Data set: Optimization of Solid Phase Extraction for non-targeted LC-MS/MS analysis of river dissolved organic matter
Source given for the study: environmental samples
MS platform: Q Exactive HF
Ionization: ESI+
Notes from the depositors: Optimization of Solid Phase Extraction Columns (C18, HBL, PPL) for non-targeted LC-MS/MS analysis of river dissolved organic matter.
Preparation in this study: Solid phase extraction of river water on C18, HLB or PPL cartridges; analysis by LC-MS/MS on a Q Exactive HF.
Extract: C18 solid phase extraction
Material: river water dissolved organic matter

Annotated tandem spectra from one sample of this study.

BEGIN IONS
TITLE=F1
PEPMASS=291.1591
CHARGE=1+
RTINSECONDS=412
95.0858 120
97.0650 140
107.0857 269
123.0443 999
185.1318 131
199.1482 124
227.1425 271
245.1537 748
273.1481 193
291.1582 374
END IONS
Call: Ion formula C17H23O4+; adduct and structure open.
Peak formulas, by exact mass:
- 291.1582 precursor
- 273.1481 C17H21O3+ (loss of H2O)
- 245.1537 C16H21O2+ (loss of CH2O2)
- 227.1425 C16H19O+ (loss of CH2O2 + H2O)
- 199.1482 C15H19+ (loss of C2H4O4)
- 185.1318 C14H17+
- 123.0443 C7H7O2+
- 107.0857 C8H11+
- 97.0650 C6H9O+
- 95.0858 C7H11+

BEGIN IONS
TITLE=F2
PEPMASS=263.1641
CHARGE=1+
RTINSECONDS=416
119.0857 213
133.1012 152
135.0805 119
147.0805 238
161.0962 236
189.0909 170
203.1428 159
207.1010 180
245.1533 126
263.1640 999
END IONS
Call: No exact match. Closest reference: artemisinin, CC1CCC2C(C)C(=O)OC3OC4(C)CCC1C32OO4 ([M+H-H2O]+ 265.1434), shifted by -1.9793 (+CH2 -O). That gives C16H23O3+. Treat the relationship as a lead only.
Peak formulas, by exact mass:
- 263.1640 precursor
- 245.1533 C16H21O2+ (loss of H2O)
- 207.1010 C12H15O3+ (loss of C4H8)
- 203.1428 C14H19O+ (loss of C2H4O2)
- 189.0909 C12H13O2+ (loss of C4H10O)
- 161.0962 C11H13O+
- 147.0805 C10H11O+
- 135.0805 C9H11O+
- 133.1012 C10H13+
- 119.0857 C9H11+

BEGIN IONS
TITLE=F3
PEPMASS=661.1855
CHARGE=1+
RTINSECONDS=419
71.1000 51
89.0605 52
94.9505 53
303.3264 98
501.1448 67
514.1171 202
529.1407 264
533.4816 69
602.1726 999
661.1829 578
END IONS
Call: Unknown.

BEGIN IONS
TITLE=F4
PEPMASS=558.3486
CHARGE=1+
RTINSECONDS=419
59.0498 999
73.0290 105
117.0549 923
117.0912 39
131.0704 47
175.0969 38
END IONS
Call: Ion C25H52NO12+, likely [M+NH4]+ of C25H48O12; structure open.
Peak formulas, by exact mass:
- 131.0704 C6H11O3+
- 117.0549 C5H9O3+
- 73.0290 C3H5O2+
- 59.0498 C3H7O+

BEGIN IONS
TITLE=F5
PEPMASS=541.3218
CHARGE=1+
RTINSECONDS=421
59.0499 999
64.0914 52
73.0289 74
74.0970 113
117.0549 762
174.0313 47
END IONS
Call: Ion formula C25H49O12+; adduct and structure open. Another ion of the same compound would help confirm this.
Peak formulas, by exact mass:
- 117.0549 C5H9O3+
- 73.0289 C3H5O2+
- 59.0499 C3H7O+
